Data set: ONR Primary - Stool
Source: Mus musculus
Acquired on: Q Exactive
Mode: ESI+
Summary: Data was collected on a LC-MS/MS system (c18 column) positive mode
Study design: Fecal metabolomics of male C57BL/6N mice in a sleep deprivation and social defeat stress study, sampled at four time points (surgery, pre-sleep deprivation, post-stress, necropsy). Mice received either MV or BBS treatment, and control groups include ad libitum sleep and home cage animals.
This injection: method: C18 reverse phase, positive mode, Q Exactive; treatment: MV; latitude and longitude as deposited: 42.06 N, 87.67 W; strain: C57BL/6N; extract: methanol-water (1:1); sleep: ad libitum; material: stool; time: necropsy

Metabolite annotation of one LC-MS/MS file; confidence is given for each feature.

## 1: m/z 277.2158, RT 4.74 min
major (over 40%) at m/z 277.2153 [C18H29O2+ (precursor)], 93.0699 [C7H9+ (loss of C11H20O2)], 107.0856 [C8H11+ (loss of C10H18O2)].
moderate (10 to 40%) at m/z 121.1012 [C9H13+ (loss of C9H16O2)], 135.1168 [C10H15+ (loss of C8H14O2)], 81.0701 [C6H9+ (loss of C12H20O2)], 95.0855 [C7H11+ (loss of C11H18O2)], 79.0544 [C6H7+ (loss of C12H22O2)], 149.1324 [C11H17+ (loss of C7H12O2)], 67.0545 [C5H7+], 119.0853 [C9H11+ (loss of C9H18O2)], 105.0700 [C8H9+ (loss of C10H20O2)], 69.0701 [C5H9+], 109.1011 [C8H13+ (loss of C10H16O2)].
Assignment: Composition C18H29O2+; not identified further. May be an in-source fragment.

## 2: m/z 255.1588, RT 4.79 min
major (over 40%) at m/z 195.1379 [C12H19O2+ (loss of C2H4O2)].
moderate (10 to 40%) at m/z 109.1010 [C8H13+ (loss of C6H10O4)], 149.1322 [C11H17+ (loss of C3H6O4)], 151.1480 [C11H19+ (loss of C3H4O4)], 139.0754 [C8H11O2+ (loss of C6H12O2)].
minor (up to 10%) at m/z 57.0704 [C4H9+ (loss of C10H14O4)], 137.0959 [C9H13O+ (loss of C5H10O3)], 167.1434 [C11H19O+ (loss of C3H4O3)], 196.1415, 125.0960 [C8H13O+ (loss of C6H10O3)], 95.0854 [C7H11+ (loss of C7H12O4)], 255.1591 [C14H23O4+ (precursor)], 135.0805 [C9H11O+ (loss of C5H12O3)], 223.1171.
Assignment: C14H23O4+; most likely C14H22O4 as [M+H]+. No structure assigned.

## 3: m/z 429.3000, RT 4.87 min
major (over 40%) at m/z 85.0285 [C4H5O2+], 141.1273 [C9H17O+], 95.0854 [C7H11+], 429.3054, 121.1007 [C9H13+], 81.0700 [C6H9+], 109.1011 [C8H13+].
moderate (10 to 40%) at m/z 60.0812, 159.1171 [C12H15+], 135.1168 [C10H15+], 411.2897 [C27H39O3+ (loss of H2O)], 71.0859 [C5H11+], 57.0704 [C4H9+], 123.1171 [C9H15+].
Assignment: Composition C27H41O4+; not identified further.
Possible structures for C27H40O4 [M+H]+ (probability): CC(=O)OC1CC2C3(C)CCCC(C)(C)C3CCC2(C)C2CC=C(C=O)C(C=O)C12C (0.41); C=C1CCC(O)CC1=CC=C1CCCC2(C)C1CCC2C(C)CC1CC(C)(O)C(=O)O1 (0.04); other (0.55)

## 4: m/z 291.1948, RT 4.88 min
major (over 40%) at m/z 291.1955 [C18H27O3+ (precursor)], 135.0799 [C9H11O+ (loss of C9H16O2)], 273.1844 [C18H25O2+ (loss of H2O)], 165.0911 [C10H13O2+ (loss of C8H14O)].
moderate (10 to 40%) at m/z 93.0699 [C7H9+ (loss of C11H18O3)], 81.0701 [C6H9+], 67.0546 [C5H7+], 79.0544 [C6H7+], 109.0650 [C7H9O+ (loss of C11H18O2)], 109.1014 [C8H13+ (loss of C10H14O3)], 95.0856 [C7H11+ (loss of C11H16O3)], 119.0855 [C9H11+ (loss of C9H16O3)], 145.1011 [C11H13+ (loss of C7H14O3)], 107.0854 [C8H11+ (loss of C10H16O3)].
Assignment: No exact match. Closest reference: FA 18:4;O ([M+H-H2O]+ 275.2006), shifted by +15.9949 (+O). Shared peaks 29, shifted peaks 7. Ion formula C18H27O3+. Probably an extra oxygen (hydroxylated or oxidized form); the site is not known. The link is tentative.

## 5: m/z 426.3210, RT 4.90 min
major (over 40%) at m/z 355.2630 [C24H35O2+ (loss of H9NO3)], 373.2731 [C24H37O3+ (loss of 2 H2O + NH3)].
moderate (10 to 40%) at m/z 372.2611, 107.0854 [C8H11+], 247.1681, 81.0699 [C6H9+], 213.1631 [C16H21+], 147.1170 [C11H15+], 354.2517, 109.1011 [C8H13+], 95.0855 [C7H11+], 161.1326 [C12H17+], 145.1011 [C11H13+], 159.1168 [C12H15+].
Assignment: [M+NH4]+ of C24H40O5: cholic acid, CC(CCC(=O)O)C1CCC2C3C(O)CC4CC(O)CCC4(C)C3CC(O)C12C, or an isomer much like it. Class: Steroids and steroid derivatives.
Possible structures for C24H40O5 [M+NH4]+ (probability): cholic acid, CC(CCC(=O)O)C1CCC2C3C(O)CC4CC(O)CCC4(C)C3CC(O)C12C (0.25); Muricholic acid, CC(CCC(=O)O)C1CCC2C3C(O)C(O)C4CC(O)CCC4(C)C3CCC12C (0.10); CC(CCC(=O)O)C1CCC2C3C(O)CC4CC(O)CCC4(C)C3C(O)CC12C (0.06); CC(CCC(=O)O)C1CC(O)C2C3CCC4CC(O)CCC4(C)C3C(O)CC12C (0.05); CC(CCC(=O)O)C1C(O)CC2C3C(O)CC4CCCCC4(C)C3CC(O)C21C (0.05); other (0.49)

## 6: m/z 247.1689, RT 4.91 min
major (over 40%) at m/z 247.1691 [C16H23O2+ (precursor)], 187.1479 [C14H19+ (loss of C2H4O2)], 119.0855 [C9H11+ (loss of C7H12O2)], 211.1478 [C16H19+ (loss of 2 H2O)].
moderate (10 to 40%) at m/z 133.1010 [C10H13+ (loss of C6H10O2)], 229.1588 [C16H21O+ (loss of H2O)], 145.1012 [C11H13+ (loss of C5H10O2)], 147.1168 [C11H15+ (loss of C5H8O2)], 224.1243, 105.0699 [C8H9+ (loss of C8H14O2)], 229.1947, 159.1167 [C12H15+ (loss of C4H8O2)], 169.1012 [C13H13+ (loss of C3H10O2)], 215.1189.
Assignment: Composition C16H23O2+; not identified further.

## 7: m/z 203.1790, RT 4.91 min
major (over 40%) at m/z 203.1796 [C15H23+ (precursor)], 147.1168 [C11H15+ (loss of C4H8)].
moderate (10 to 40%) at m/z 133.1010 [C10H13+ (loss of C5H10)], 95.0855 [C7H11+ (loss of C8H12)], 119.0856 [C9H11+ (loss of C6H12)], 109.1012 [C8H13+ (loss of C7H10)], 161.1326 [C12H17+ (loss of C3H6)], 105.0699 [C8H9+ (loss of C7H14)], 175.1480 [C13H19+ (loss of C2H4)], 169.0699, 81.0700 [C6H9+ (loss of C9H14)], 107.0856 [C8H11+ (loss of C7H12)], 121.1013 [C9H13+ (loss of C6H10)].
minor (up to 10%) at m/z 160.0645.
Assignment: Composition C15H23+; not identified further.

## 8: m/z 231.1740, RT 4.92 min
major (over 40%) at m/z 231.1743 [C16H23O+ (precursor)], 213.1637 [C16H21+ (loss of H2O)].
moderate (10 to 40%) at m/z 119.0854 [C9H11+ (loss of C7H12O)], 105.0699 [C8H9+ (loss of C8H14O)], 171.1166 [C13H15+ (loss of C3H8O)], 107.0851 [C8H11+ (loss of C8H12O)], 157.1013 [C12H13+ (loss of C4H10O)], 133.1014 [C10H13+ (loss of C6H10O)].
minor (up to 10%) at m/z 145.1012 [C11H13+ (loss of C5H10O)], 143.0855 [C11H11+ (loss of C5H12O)], 185.1324 [C14H17+ (loss of C2H6O)], 131.0854 [C10H11+ (loss of C6H12O)], 196.0930, 197.1002.
Assignment: Composition C16H23O+; not identified further.

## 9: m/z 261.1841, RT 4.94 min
major (over 40%) at m/z 261.1848 [C17H25O2+ (precursor)], 133.1011 [C10H13+ (loss of C7H12O2)].
moderate (10 to 40%) at m/z 119.0855 [C9H11+ (loss of C8H14O2)], 147.1170 [C11H15+ (loss of C6H10O2)], 201.1636 [C15H21+ (loss of C2H4O2)], 225.1636 [C17H21+ (loss of 2 H2O)], 105.0698 [C8H9+ (loss of C9H16O2)], 161.1326 [C12H17+ (loss of C5H8O2)], 101.0596 [C5H9O2+ (loss of C12H16)], 159.1169 [C12H15+ (loss of C5H10O2)], 95.0853 [C7H11+ (loss of C10H14O2)], 81.0699 [C6H9+ (loss of C11H16O2)], 145.1013 [C11H13+ (loss of C6H12O2)], 243.1743 [C17H23O+ (loss of H2O)].
Assignment: Composition C17H25O2+; not identified further.

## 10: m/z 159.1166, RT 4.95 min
major (over 40%) at m/z 159.1168 [C12H15+ (precursor)].
moderate (10 to 40%) at m/z 131.0855 [C10H11+ (loss of C2H4)], 144.0933 [C11H12+•], 117.0698 [C9H9+ (loss of C3H6)].
minor (up to 10%) at m/z 105.0699 [C8H9+ (loss of C4H6)], 119.0855 [C9H11+ (loss of C3H4)], 129.0699 [C10H9+ (loss of C2H6)], 91.0542 [C7H7+ (loss of C5H8)], 157.1010, 143.0860 [C11H11+ (loss of CH4)], 117.9594, 130.0783, 67.0545 [C5H7+ (loss of C7H8)], 102.0914.
Assignment: Composition C12H15+; not identified further.

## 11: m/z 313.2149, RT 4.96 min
major (over 40%) at m/z 313.2169 [C21H29O2+ (precursor)], 133.1011 [C10H13+ (loss of C11H16O2)], 119.0855 [C9H11+ (loss of C12H18O2)], 171.1167 [C13H15+ (loss of C8H14O2)].
moderate (10 to 40%) at m/z 159.1169 [C12H15+ (loss of C9H14O2)], 157.1012 [C12H13+ (loss of C9H16O2)], 185.1319 [C14H17+ (loss of C7H12O2)], 145.1015 [C11H13+ (loss of C10H16O2)], 199.1485 [C15H19+ (loss of C6H10O2)], 95.0858 [C7H11+], 107.0858 [C8H11+], 173.1329 [C13H17+ (loss of C8H12O2)], 295.2433, 147.1172 [C11H15+ (loss of C10H14O2)].
Assignment: Tentative composition C21H29O2+.

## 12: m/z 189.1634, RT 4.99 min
major (over 40%) at m/z 189.1637 [C14H21+ (precursor)], 133.1011 [C10H13+ (loss of C4H8)].
moderate (10 to 40%) at m/z 119.0855 [C9H11+ (loss of C5H10)], 147.1168 [C11H15+ (loss of C3H6)], 95.0855 [C7H11+ (loss of C7H10)], 105.0699 [C8H9+ (loss of C6H12)], 161.1325 [C12H17+ (loss of C2H4)], 81.0700 [C6H9+ (loss of C8H12)].
minor (up to 10%) at m/z 107.0855 [C8H11+ (loss of C6H10)], 149.0234, 109.1011 [C8H13+ (loss of C6H8)], 121.1011 [C9H13+ (loss of C5H8)], 93.0698 [C7H9+ (loss of C7H12)], 91.0542 [C7H7+ (loss of C7H14)].
Assignment: Composition C14H21+; not identified further. May be an in-source fragment.

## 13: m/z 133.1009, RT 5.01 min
major (over 40%) at m/z 133.1011 [C10H13+ (precursor)], 105.0699 [C8H9+ (loss of C2H4)].
moderate (10 to 40%) at m/z 91.0542 [C7H7+ (loss of C3H6)].
minor (up to 10%) at m/z 131.0853, 89.0020, 93.0699 [C7H9+ (loss of C3H4)], 92.0574, 106.0728, 86.0965, 55.0546, 118.0776.
Assignment: Composition C10H13+; not identified further. May be an in-source fragment.

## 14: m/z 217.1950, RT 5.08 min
major (over 40%) at m/z 217.1951 [C16H25+ (precursor)].
moderate (10 to 40%) at m/z 161.1324 [C12H17+ (loss of C4H8)], 109.1012 [C8H13+ (loss of C8H12)], 95.0855 [C7H11+ (loss of C9H14)], 147.1167 [C11H15+ (loss of C5H10)], 119.0855 [C9H11+ (loss of C7H14)], 107.0855 [C8H11+ (loss of C8H14)], 121.1012 [C9H13+ (loss of C7H12)], 133.1011 [C10H13+ (loss of C6H12)], 123.1168 [C9H15+ (loss of C7H10)], 81.0700 [C6H9+ (loss of C10H16)], 105.0699 [C8H9+ (loss of C8H16)], 175.1481 [C13H19+ (loss of C3H6)].
minor (up to 10%) at m/z 135.1165 [C10H15+ (loss of C6H10)].
Assignment: Composition C16H25+; not identified further.

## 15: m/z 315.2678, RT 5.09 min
major (over 40%) at m/z 315.2680 [C22H35O+ (precursor)], 297.2571 [C22H33+ (loss of H2O)], 203.1794 [C15H23+ (loss of C7H12O)], 243.2106 [C18H27+ (loss of C4H8O)], 187.1482 [C14H19+ (loss of C8H16O)].
moderate (10 to 40%) at m/z 95.0855 [C7H11+], 201.1642 [C15H21+ (loss of C7H14O)], 109.1011 [C8H13+], 107.0855 [C8H11+], 173.1328 [C13H17+ (loss of C9H18O)], 121.1009 [C9H13+ (loss of C13H22O)], 149.1325 [C11H17+ (loss of C11H18O)], 147.1168 [C11H15+ (loss of C11H20O)], 133.1011 [C10H13+ (loss of C12H22O)].
Assignment: Composition C22H35O+; not identified further. Class: Steroids and steroid derivatives.

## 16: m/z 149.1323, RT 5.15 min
major (over 40%) at m/z 149.1324 [C11H17+ (precursor)], 93.0699 [C7H9+ (loss of C4H8)], 107.0855 [C8H11+ (loss of C3H6)].
moderate (10 to 40%) at m/z 121.0285, 121.1009 [C9H13+ (loss of C2H4)], 81.0701 [C6H9+ (loss of C5H8)], 79.0544 [C6H7+ (loss of C5H10)].
minor (up to 10%) at m/z 91.0543 [C7H7+ (loss of C4H10)], 67.0545 [C5H7+ (loss of C6H10)], 69.0702 [C5H9+ (loss of C6H8)], 105.0698 [C8H9+ (loss of C3H8)], 122.0187, 89.9398, 125.9601.
Assignment: Composition C11H17+; not identified further.

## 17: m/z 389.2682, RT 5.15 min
major (over 40%) at m/z 97.0648 [C6H9O+], 95.0855 [C7H11+], 109.1012 [C8H13+], 96.0889, 110.1044, 389.2628.
moderate (10 to 40%) at m/z 83.0857 [C6H11+], 60.0812, 85.0284 [C4H5O2+], 184.1780, 81.0699 [C6H9+], 67.0545 [C5H7+], 84.0889, 183.1744 [C12H23O+].
Assignment: Composition C24H37O4+; not identified further.

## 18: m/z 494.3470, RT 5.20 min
major (over 40%) at m/z 85.0285 [C4H5O2+], 494.3475 [C28H48NO6+ (precursor)], 123.0440 [C7H7O2+].
moderate (10 to 40%) at m/z 333.2426 [C21H33O3+ (loss of C7H15NO3)], 60.0812 [C3H10N+].
minor (up to 10%) at m/z 435.2767, 144.1019 [C7H14NO2+].
Assignment: acylcarnitine; CAR 21:4;O2; C28H47NO6; [M+H]+. The places of the oxygens and of any double bond are not determined.

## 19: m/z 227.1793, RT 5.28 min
major (over 40%) at m/z 227.1794 [C17H23+ (precursor)].
moderate (10 to 40%) at m/z 185.1323 [C14H17+ (loss of C3H6)], 143.0855 [C11H11+ (loss of C6H12)], 157.1012 [C12H13+ (loss of C5H10)], 171.1166 [C13H15+ (loss of C4H8)].
minor (up to 10%) at m/z 199.1480 [C15H19+ (loss of C2H4)], 145.1012 [C11H13+ (loss of C6H10)], 95.0855 [C7H11+ (loss of C10H12)], 159.1166 [C12H15+ (loss of C5H8)], 81.0700 [C6H9+ (loss of C11H14)], 91.0543 [C7H7+ (loss of C10H16)], 119.0852 [C9H11+ (loss of C8H12)], 133.1008 [C10H13+ (loss of C7H10)], 147.1167 [C11H15+ (loss of C6H8)].
Assignment: Composition C17H23+; not identified further.

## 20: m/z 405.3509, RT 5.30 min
major (over 40%) at m/z 405.3514 [C30H45+ (precursor)].
moderate (10 to 40%) at m/z 109.1011 [C8H13+], 95.0855 [C7H11+], 201.1635 [C15H21+], 133.1010 [C10H13+], 121.1010 [C9H13+], 107.0854 [C8H11+], 203.1793 [C15H23+], 189.1636 [C14H21+], 215.1795 [C16H23+ (loss of C14H22)], 81.0700 [C6H9+], 159.1169 [C12H15+], 135.1166 [C10H15+], 177.1636 [C13H21+].
Assignment: Composition C30H45+; not identified further.

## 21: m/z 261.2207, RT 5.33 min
major (over 40%) at m/z 261.2211 [C18H29O+ (precursor)], 121.1011 [C9H13+ (loss of C9H16O)].
moderate (10 to 40%) at m/z 135.1168 [C10H15+ (loss of C8H14O)], 243.2107 [C18H27+ (loss of H2O)], 93.0699 [C7H9+ (loss of C11H20O)], 161.1324 [C12H17+ (loss of C6H12O)], 81.0700 [C6H9+ (loss of C12H20O)], 147.1167 [C11H15+ (loss of C7H14O)], 95.0855 [C7H11+ (loss of C11H18O)], 107.0855 [C8H11+ (loss of C10H18O)], 133.1011 [C10H13+ (loss of C8H16O)], 67.0545 [C5H7+ (loss of C13H22O)], 79.0544 [C6H7+ (loss of C12H22O)], 119.0855 [C9H11+ (loss of C9H18O)].
Assignment: Composition C18H29O+; not identified further.

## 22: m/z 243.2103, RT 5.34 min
major (over 40%) at m/z 243.2107 [C18H27+ (precursor)].
moderate (10 to 40%) at m/z 147.1167 [C11H15+ (loss of C7H12)], 161.1325 [C12H17+ (loss of C6H10)], 187.1480 [C14H19+ (loss of C4H8)], 173.1322 [C13H17+ (loss of C5H10)], 121.1011 [C9H13+ (loss of C9H14)].
minor (up to 10%) at m/z 135.1166 [C10H15+ (loss of C8H12)], 159.1173 [C12H15+ (loss of C6H12)], 145.1010 [C11H13+ (loss of C7H14)], 131.0856 [C10H11+ (loss of C8H16)], 81.0699 [C6H9+ (loss of C12H18)], 133.1011 [C10H13+ (loss of C8H14)], 105.0698 [C8H9+ (loss of C10H18)], 119.0852 [C9H11+ (loss of C9H16)].
Assignment: Composition C18H27+; not identified further.

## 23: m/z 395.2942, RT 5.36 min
major (over 40%) at m/z 395.2935 [C27H39O2+ (precursor)].
moderate (10 to 40%) at m/z 377.2846 [C27H37O+ (loss of H2O)], 81.0701 [C6H9+], 95.0856 [C7H11+], 159.1169 [C12H15+], 173.1324 [C13H17+], 145.1012 [C11H13+], 199.1480 [C15H19+ (loss of C12H20O2)], 109.1015 [C8H13+], 161.1322 [C12H17+], 147.1164 [C11H15+].
minor (up to 10%) at m/z 157.1012 [C12H13+], 93.0699 [C7H9+], 119.0853 [C9H11+].
Assignment: Composition C27H39O2+; not identified further. Class: Steroids and steroid derivatives.

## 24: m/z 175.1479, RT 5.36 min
major (over 40%) at m/z 175.1480 [C13H19+ (precursor)], 119.0856 [C9H11+ (loss of C4H8)], 133.1012 [C10H13+ (loss of C3H6)].
moderate (10 to 40%) at m/z 105.0700 [C8H9+ (loss of C5H10)], 151.9375, 91.0542 [C7H7+ (loss of C6H12)], 147.1171 [C11H15+ (loss of C2H4)].
minor (up to 10%) at m/z 92.9001, 133.9273, 95.0854 [C7H11+ (loss of C6H8)], 81.0702 [C6H9+ (loss of C7H10)], 83.0860 [C6H11+ (loss of C7H8)], 121.1014 [C9H13+ (loss of C4H6)], 145.1002 [C11H13+ (loss of C2H6)].
Assignment: Composition C13H19+; not identified further.

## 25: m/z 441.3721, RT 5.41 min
major (over 40%) at m/z 95.0856 [C7H11+], 109.1013 [C8H13+], 85.0285 [C4H5O2+], 121.1012 [C9H13+], 175.1483 [C13H19+], 161.1326 [C12H17+], 135.1167 [C10H15+], 107.0856 [C8H11+], 81.0701 [C6H9+], 123.1167 [C9H15+], 149.1324 [C11H17+], 133.1015 [C10H13+], 119.0856 [C9H11+], 423.3638.
Assignment: Composition C30H49O2+; not identified further. Class: Prenol lipids.

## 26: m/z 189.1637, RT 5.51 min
major (over 40%) at m/z 189.1638 [C14H21+ (precursor)].
moderate (10 to 40%) at m/z 119.0857 [C9H11+ (loss of C5H10)], 133.1008 [C10H13+ (loss of C4H8)], 147.1168 [C11H15+ (loss of C3H6)], 95.0859 [C7H11+ (loss of C7H10)], 105.0702 [C8H9+ (loss of C6H12)], 91.0546 [C7H7+ (loss of C7H14)], 81.0703 [C6H9+ (loss of C8H12)], 107.0858 [C8H11+ (loss of C6H10)], 161.1336.
minor (up to 10%) at m/z 149.0234, 80.0829, 109.1015 [C8H13+ (loss of C6H8)], 55.0548 [C4H7+ (loss of C10H14)].
Assignment: Composition C14H21+; not identified further.

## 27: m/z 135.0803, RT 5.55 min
major (over 40%) at m/z 107.0855 [C8H11+ (loss of CO)].
moderate (10 to 40%) at m/z 105.0699 [C8H9+ (loss of CH2O)], 91.0543 [C7H7+ (loss of C2H4O)], 135.0805 [C9H11O+ (precursor)].
minor (up to 10%) at m/z 79.0544 [C6H7+ (loss of C3H4O)], 108.0887, 109.0645.
Assignment: Composition C9H11O+; not identified further. Class: Benzene and substituted derivatives.

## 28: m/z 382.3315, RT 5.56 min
major (over 40%) at m/z 382.3320 [C23H44NO3+ (precursor)], 102.0913 [C5H12NO+].
moderate (10 to 40%) at m/z 104.1069 [C5H14NO+], 85.0285 [C4H5O2+], 81.0700 [C6H9+], 95.0854 [C7H11+], 67.0545 [C5H7+].
minor (up to 10%) at m/z 60.0811 [C3H10N+], 109.1010 [C8H13+], 69.0700 [C5H9+], 146.9742, 83.0858.
Assignment: Composition C23H44NO3+; not identified further. Class: Fatty Acyls.

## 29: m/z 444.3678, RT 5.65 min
major (over 40%) at m/z 85.0285 [C4H5O2+].
moderate (10 to 40%) at m/z 60.0812 [C3H10N+].
minor (up to 10%) at m/z 287.2207 [C16H31O4+ (loss of C9H19NO)], 121.1015 [C9H13+], 95.0857, 81.0704, 83.0860.
Assignment: Level 3: CAR 18:0;O | C25H49NO5 | [M+H]+.

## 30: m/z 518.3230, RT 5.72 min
major (over 40%) at m/z 184.0733 [C5H15NO4P+], 104.1070 [C5H14NO+].
moderate (10 to 40%) at m/z 86.0965 [C5H12N+].
minor (up to 10%) at m/z 518.3199 [C26H49NO7P+ (precursor)], 124.9995 [C2H6O4P+], 60.0812 [C3H10N+], 500.3135.
Assignment: [M+H]+ of LPC 18:3, C26H48NO7P (rule-based lipid annotation).
